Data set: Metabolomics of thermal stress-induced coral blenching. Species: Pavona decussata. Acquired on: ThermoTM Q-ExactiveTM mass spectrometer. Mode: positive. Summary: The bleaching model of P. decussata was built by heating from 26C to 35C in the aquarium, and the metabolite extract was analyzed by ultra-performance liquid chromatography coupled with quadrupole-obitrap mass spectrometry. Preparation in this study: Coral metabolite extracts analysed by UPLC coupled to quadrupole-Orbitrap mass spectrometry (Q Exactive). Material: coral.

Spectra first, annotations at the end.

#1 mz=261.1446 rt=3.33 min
(243.134,999) <C11H19N2O4+>
(197.128,928) <C10H17N2O2+>
(132.102,719) <C6H14NO2+>
(86.097,567) <C5H12N+>
(84.045,314) <C4H6NO+>
(98.984,128)
(102.055,96) <C4H8NO2+>
(147.112,94) <C6H15N2O2+>
(225.124,88) <C11H17N2O3+>
(244.134,70)
(101.091,62)
(219.995,60)
(166.189,60)
(116.052,59)
(129.117,56)
(185.098,56)
(83.083,56)
#2 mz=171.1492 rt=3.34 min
(171.149,999) <C9H19N2O+ (precursor)>
(89.071,529) <C3H9N2O+>
(72.045,258) <C3H6NO+>
(83.086,117) <C6H11+>
(69.070,102) <C5H9+>
(144.966,80)
(126.955,71)
(55.055,40) <C4H7+>
(97.101,38) <C7H13+>
(121.950,33)
(125.132,25)
#3 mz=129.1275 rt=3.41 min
(69.070,999) <C5H9+>
(55.935,641)
(55.055,373) <C4H7+>
(83.086,212) <C6H11+>
(59.050,198) <C3H7O+>
(88.969,172)
(73.065,169) <C4H9O+>
(57.070,109) <C4H9+>
(67.056,95)
(111.117,86) <C8H15+>
(68.998,68)
(71.086,65) <C5H11+>
(111.081,52)
(70.958,50)
#4 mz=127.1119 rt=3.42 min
(81.070,999) <C6H9+>
(109.101,566) <C8H13+>
(55.935,477)
(67.055,254) <C5H7+>
(85.065,201) <C5H9O+>
(109.065,187)
(69.070,151) <C5H9+>
(113.019,143)
(71.050,130) <C4H7O+>
(79.054,127) <C6H7+>
(88.969,83)
(127.112,80) <C8H15O+ (precursor)>
(55.055,74) <C4H7+>
(57.070,69) <C4H9+>
(116.972,69)
(57.034,64) <C3H5O+>
(83.086,58) <C6H11+>
(100.025,53)
(54.986,42)
(85.963,42)
#5 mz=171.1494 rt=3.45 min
(171.149,999) <C9H19N2O+ (precursor)>
(89.071,580) <C3H9N2O+>
(72.045,248) <C3H6NO+>
(83.086,90) <C6H11+>
(144.966,78)
(126.956,71)
(69.070,56) <C5H9+>
(121.950,48)
(97.101,34) <C7H13+>
(55.055,30) <C4H7+>
#6 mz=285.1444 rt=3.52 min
(285.144,999) <C13H21N2O5+ (precursor)>
(270.121,102) <C12H18N2O5+•>
(226.131,52) <C11H18N2O3+•>
(241.082,48) <C10H13N2O5+>
(197.092,46) <C9H13N2O3+>
(71.086,17) <C5H11+>
(271.124,11)
(159.138,11) <C9H19O2+>
(57.070,10) <C4H9+>
(85.102,6) <C6H13+>
#7 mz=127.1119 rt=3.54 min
(81.070,999) <C6H9+>
(109.101,600) <C8H13+>
(55.935,551)
(109.065,306)
(67.055,284) <C5H7+>
(69.070,179) <C5H9+>
(85.065,168) <C5H9O+>
(66.944,130)
(113.019,113)
(79.055,109) <C6H7+>
(57.070,103) <C4H9+>
(83.086,101) <C6H11+>
(71.050,91) <C4H7O+>
(127.112,85) <C8H15O+ (precursor)>
(88.969,73)
(100.024,67)
(116.973,60)
(57.935,48)
(70.958,46)
#8 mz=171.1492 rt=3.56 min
(171.149,999) <C9H19N2O+ (precursor)>
(89.071,535) <C3H9N2O+>
(72.045,247) <C3H6NO+>
(83.086,89) <C6H11+>
(144.966,88)
(69.070,71) <C5H9+>
(126.955,69)
(55.055,37) <C4H7+>
(121.950,36)
(97.101,33) <C7H13+>
(57.070,26) <C4H9+>
(111.080,25) <C7H11O+>
(103.940,23)
#9 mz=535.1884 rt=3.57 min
(148.060,999) <C5H10NO4+>
(277.103,760) <C10H17N2O7+>
(406.145,436) <C15H24N3O10+>
(130.050,337) <C5H8NO3+>
(535.188,318) <C20H31N4O13+ (precursor)>
(102.055,218) <C4H8NO2+>
(214.071,184) <C9H12NO5+>
(241.082,150) <C10H13N2O5+>
(259.093,139) <C10H15N2O6+>
(343.115,122) <C14H19N2O8+>
(260.076,114) <C10H14NO7+>
(84.045,106) <C4H6NO+>
(146.097,68) <C10H12N+>
(434.754,63)
(317.298,62)
(518.432,62)
(62.943,61)
(54.939,53)
#10 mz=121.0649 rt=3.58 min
(121.065,999) <C8H9O+ (precursor)>
(103.054,642) <C8H7+>
(93.070,559) <C7H9+>
(97.008,331)
(111.023,312)
(84.960,230)
(92.058,167)
(91.055,146) <C7H7+>
(107.001,95)
(105.071,93)
(52.028,72)
#11 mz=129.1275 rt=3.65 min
(69.070,999) <C5H9+>
(55.935,713)
(55.055,314) <C4H7+>
(83.086,246) <C6H11+>
(59.050,171) <C3H7O+>
(88.969,158)
(95.086,129) <C7H11+>
(73.065,111) <C4H9O+>
(111.117,108) <C8H15+>
(57.070,107) <C4H9+>
(68.998,96)
(71.086,89) <C5H11+>
(106.979,66)
(71.049,61) <C4H7O+>
(111.080,57)
(53.940,54)
(67.053,54)
(72.938,51)
(115.014,47)
#12 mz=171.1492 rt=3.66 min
(171.149,999) <C9H19N2O+ (precursor)>
(89.071,477) <C3H9N2O+>
(72.045,250) <C3H6NO+>
(83.086,81) <C6H11+>
(144.966,68)
(69.070,67) <C5H9+>
(126.955,66)
(121.950,41)
(55.055,35) <C4H7+>
(125.133,33)
(57.070,24) <C4H9+>
(111.080,23) <C7H11O+>
(86.973,21)
#13 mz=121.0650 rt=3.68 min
(103.054,999) <C8H7+>
(121.065,470) <C8H9O+ (precursor)>
(93.070,438) <C7H9+>
(111.023,200)
(91.055,197) <C7H7+>
(84.960,180)
(104.058,144)
(97.008,134)
(92.058,99)
(102.971,73)
(95.050,68) <C6H7O+>
(69.978,48)
#14 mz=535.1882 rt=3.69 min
(148.060,999) <C5H10NO4+>
(277.103,857) <C10H17N2O7+>
(406.145,418)
(130.050,405) <C5H8NO3+>
(535.188,319) <C20H31N4O13+ (precursor)>
(102.055,237) <C4H8NO2+>
(214.071,215) <C9H12NO5+>
(84.045,155) <C4H6NO+>
(259.092,138) <C10H15N2O6+>
(67.017,134)
(260.077,81) <C10H14NO7+>
(343.113,75) <C14H19N2O8+>
(196.060,74) <C9H10NO4+>
(168.066,57) <C8H10NO3+>
(407.147,54)
(241.082,53) <C10H13N2O5+>
#15 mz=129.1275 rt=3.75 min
(69.070,999) <C5H9+>
(55.935,714)
(55.055,356) <C4H7+>
(83.086,206) <C6H11+>
(88.969,187)
(73.065,133) <C4H9O+>
(59.050,131) <C3H7O+>
(67.055,127) <C5H7+>
(57.070,126) <C4H9+>
(111.117,96) <C8H15+>
(111.081,78)
(98.061,70)
(68.998,69)
(84.045,58)
(53.940,58)
(106.979,56)
(70.958,52)
(71.086,43) <C5H11+>
#16 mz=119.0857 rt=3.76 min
(91.055,999) <C7H7+>
(103.055,805) <C8H7+>
(93.070,226) <C7H9+>
(119.086,181) <C9H11+ (precursor)>
(58.066,165)
(59.074,163)
(105.004,126)
(67.922,84)
(90.948,73)
(60.077,42)
(72.938,40)
#17 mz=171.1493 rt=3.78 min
(171.149,999) <C9H19N2O+ (precursor)>
(89.071,560) <C3H9N2O+>
(72.045,279) <C3H6NO+>
(83.086,111) <C6H11+>
(69.070,86) <C5H9+>
(144.966,81)
(126.956,74)
(55.055,41) <C4H7+>
(121.950,32)
(103.940,26)
(125.133,24)
(97.102,24) <C7H13+>
#18 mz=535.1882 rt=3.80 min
(148.060,999) <C5H10NO4+>
(277.103,694) <C10H17N2O7+>
(406.146,369) <C15H24N3O10+>
(130.050,345) <C5H8NO3+>
(535.188,328) <C20H31N4O13+ (precursor)>
(214.071,201) <C9H12NO5+>
(102.055,201) <C4H8NO2+>
(259.093,155) <C10H15N2O6+>
(241.081,112)
(84.045,104) <C4H6NO+>
(168.066,67) <C8H10NO3+>
(260.076,64)
(196.061,52) <C9H10NO4+>
(343.114,50) <C14H19N2O8+>
(407.148,47)
#19 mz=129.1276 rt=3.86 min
(69.070,999) <C5H9+>
(55.935,839)
(55.055,332) <C4H7+>
(59.050,232) <C3H7O+>
(83.086,228) <C6H11+>
(88.969,196)
(57.070,114) <C4H9+>
(73.065,105) <C4H9O+>
(111.117,101) <C8H15+>
(71.086,87) <C5H11+>
(98.060,74)
(70.958,63)
(111.081,56)
(68.998,49)
(70.074,46)
(53.940,46)
(85.101,44) <C6H13+>
(129.127,44) <C8H17O+ (precursor)>
#20 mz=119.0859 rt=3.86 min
(91.055,999) <C7H7+>
(103.054,895) <C8H7+>
(93.070,278) <C7H9+>
(119.086,251) <C9H11+ (precursor)>
(67.055,232)
(59.074,166)
(58.066,131)
(90.948,100)
(105.003,100)
#21 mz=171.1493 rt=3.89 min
(171.149,999) <C9H19N2O+ (precursor)>
(89.071,597) <C3H9N2O+>
(72.045,288) <C3H6NO+>
(83.086,99) <C6H11+>
(69.070,91) <C5H9+>
(126.956,86)
(144.966,60)
(121.950,38)
(55.055,28) <C4H7+>
#22 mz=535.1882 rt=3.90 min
(148.061,999) <C5H10NO4+>
(277.103,804) <C10H17N2O7+>
(406.145,404) <C15H24N3O10+>
(130.050,403) <C5H8NO3+>
(535.189,322) <C20H31N4O13+ (precursor)>
(214.071,219) <C9H12NO5+>
(102.055,201) <C4H8NO2+>
(259.093,126) <C10H15N2O6+>
(241.082,120) <C10H13N2O5+>
(84.045,102) <C4H6NO+>
(343.115,87) <C14H19N2O8+>
(168.065,76) <C8H10NO3+>
(260.076,71)
(278.105,69)
(196.061,62) <C9H10NO4+>
(242.065,60)
(149.064,46)
(388.135,43) <C15H22N3O9+>
(213.088,41) <C9H13N2O4+>
(325.102,41)
(407.148,40)

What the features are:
1 (261.1446): Likely formula C11H20N2O5 ([M+H]+, ion C11H21N2O5+). Class: Carboxylic acids and derivatives.
Possible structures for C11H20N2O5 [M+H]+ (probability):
Glu-Leu, CC(C)CC(NC(=O)C(N)CCC(=O)O)C(=O)O, p=0.50
glutamylisoleucine, CCC(C)C(NC(=O)C(N)CCC(=O)O)C(=O)O, p=0.04
something else, p=0.46
2 (171.1492): Likely formula C9H18N2O ([M+H]+, ion C9H19N2O+).
Possible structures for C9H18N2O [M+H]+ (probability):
3-Cyclohexyl-1,1-dimethylurea, CN(C)C(=O)NC1CCCCC1, p=0.49
something else, p=0.51
3 (129.1275): Likely formula C8H16O ([M+H]+, ion C8H17O+).
Possible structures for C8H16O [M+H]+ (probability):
1-Octen-3-ol, C=CC(O)CCCCC, p=0.09
2,5-dimethylhexanal, CC(C)CCC(C)C=O, p=0.04
2-methylheptanal, CCCCCC(C)C=O, p=0.03
something else, p=0.84
4 (127.1119): Likely formula C8H14O ([M+H]+, ion C8H15O+).
5 (171.1494): Likely formula C9H18N2O ([M+H]+, ion C9H19N2O+).
Possible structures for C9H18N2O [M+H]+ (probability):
3-Cyclohexyl-1,1-dimethylurea, CN(C)C(=O)NC1CCCCC1, p=0.49
something else, p=0.51
6 (285.1444): [M+H]+ of C13H20N2O5: Palythene, CC=CNC1=C(OC)C(=NCC(=O)O)CC(O)(CO)C1.
Possible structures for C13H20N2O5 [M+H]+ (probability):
Palythene, CC=CNC1=C(OC)C(=NCC(=O)O)CC(O)(CO)C1, p=0.95
something else, p=0.05
7 (127.1119): Likely formula C8H14O ([M+H]+, ion C8H15O+).
8 (171.1492): Likely formula C9H18N2O ([M+H]+, ion C9H19N2O+).
9 (535.1884): Likely formula C20H30N4O13 ([M+H]+, ion C20H31N4O13+).
Possible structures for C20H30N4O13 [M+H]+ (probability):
NC(CCC(=O)NC(CCC(=O)NC(CCC(=O)NC(CCC(=O)O)C(=O)O)C(=O)O)C(=O)O)C(=O)O (in silico), p=0.15
NC(CCC(=O)NC(CCC(=O)NC(CCC(=O)O)C(=O)NC(CCC(=O)O)C(=O)O)C(=O)O)C(=O)O, p=0.14
NC(CCC(=O)NC(CCC(=O)O)C(=O)NC(CCC(=O)NC(CCC(=O)O)C(=O)O)C(=O)O)C(=O)O, p=0.10
something else, p=0.61
10 (121.0649): Ion formula C8H9O+; adduct and structure open.
11 (129.1275): Likely formula C8H16O ([M+H]+, ion C8H17O+).
Possible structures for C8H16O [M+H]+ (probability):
1-Octen-3-ol, C=CC(O)CCCCC, p=0.09
2,5-dimethylhexanal, CC(C)CCC(C)C=O, p=0.04
2-methylheptanal, CCCCCC(C)C=O, p=0.03
something else, p=0.84
12 (171.1492): Likely formula C9H18N2O ([M+H]+, ion C9H19N2O+).
Possible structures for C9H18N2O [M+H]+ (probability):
3-Cyclohexyl-1,1-dimethylurea, CN(C)C(=O)NC1CCCCC1, p=0.49
something else, p=0.51
13 (121.0650): Ion formula C8H9O+; adduct and structure open.
14 (535.1882): Likely formula C20H30N4O13 ([M+H]+, ion C20H31N4O13+).
Possible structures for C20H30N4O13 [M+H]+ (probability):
NC(CCC(=O)NC(CCC(=O)NC(CCC(=O)NC(CCC(=O)O)C(=O)O)C(=O)O)C(=O)O)C(=O)O (in silico), p=0.15
NC(CCC(=O)NC(CCC(=O)NC(CCC(=O)O)C(=O)NC(CCC(=O)O)C(=O)O)C(=O)O)C(=O)O, p=0.14
NC(CCC(=O)NC(CCC(=O)O)C(=O)NC(CCC(=O)NC(CCC(=O)O)C(=O)O)C(=O)O)C(=O)O, p=0.10
something else, p=0.61
15 (129.1275): Likely formula C8H16O ([M+H]+, ion C8H17O+).
Possible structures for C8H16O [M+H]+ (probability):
1-Octen-3-ol, C=CC(O)CCCCC, p=0.09
2,5-dimethylhexanal, CC(C)CCC(C)C=O, p=0.04
2-methylheptanal, CCCCCC(C)C=O, p=0.03
something else, p=0.84
16 (119.0857): Ion formula C9H11+; adduct and structure open.
17 (171.1493): Likely formula C9H18N2O ([M+H]+, ion C9H19N2O+).
Possible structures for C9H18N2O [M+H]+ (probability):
3-Cyclohexyl-1,1-dimethylurea, CN(C)C(=O)NC1CCCCC1, p=0.49
something else, p=0.51
18 (535.1882): Likely formula C20H30N4O13 ([M+H]+, ion C20H31N4O13+). Class: Carboxylic acids and derivatives.
Possible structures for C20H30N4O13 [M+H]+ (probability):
NC(CCC(=O)NC(CCC(=O)NC(CCC(=O)NC(CCC(=O)O)C(=O)O)C(=O)O)C(=O)O)C(=O)O (in silico), p=0.15
NC(CCC(=O)NC(CCC(=O)NC(CCC(=O)O)C(=O)NC(CCC(=O)O)C(=O)O)C(=O)O)C(=O)O, p=0.14
NC(CCC(=O)NC(CCC(=O)O)C(=O)NC(CCC(=O)NC(CCC(=O)O)C(=O)O)C(=O)O)C(=O)O, p=0.10
something else, p=0.61
19 (129.1276): Likely formula C8H16O ([M+H]+, ion C8H17O+).
Possible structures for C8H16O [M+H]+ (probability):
1-Octen-3-ol, C=CC(O)CCCCC, p=0.09
2,5-dimethylhexanal, CC(C)CCC(C)C=O, p=0.04
2-methylheptanal, CCCCCC(C)C=O, p=0.03
something else, p=0.84
20 (119.0859): Ion formula C9H11+; adduct and structure open.
21 (171.1493): Likely formula C9H18N2O ([M+H]+, ion C9H19N2O+).
Possible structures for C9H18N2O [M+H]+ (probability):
3-Cyclohexyl-1,1-dimethylurea, CN(C)C(=O)NC1CCCCC1, p=0.49
something else, p=0.51
22 (535.1882): Likely formula C20H30N4O13 ([M+H]+, ion C20H31N4O13+). Class: Carboxylic acids and derivatives.
Possible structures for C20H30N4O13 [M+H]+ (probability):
NC(CCC(=O)NC(CCC(=O)NC(CCC(=O)NC(CCC(=O)O)C(=O)O)C(=O)O)C(=O)O)C(=O)O (in silico), p=0.15
NC(CCC(=O)NC(CCC(=O)NC(CCC(=O)O)C(=O)NC(CCC(=O)O)C(=O)O)C(=O)O)C(=O)O, p=0.14
NC(CCC(=O)NC(CCC(=O)O)C(=O)NC(CCC(=O)NC(CCC(=O)O)C(=O)O)C(=O)O)C(=O)O, p=0.10
something else, p=0.61
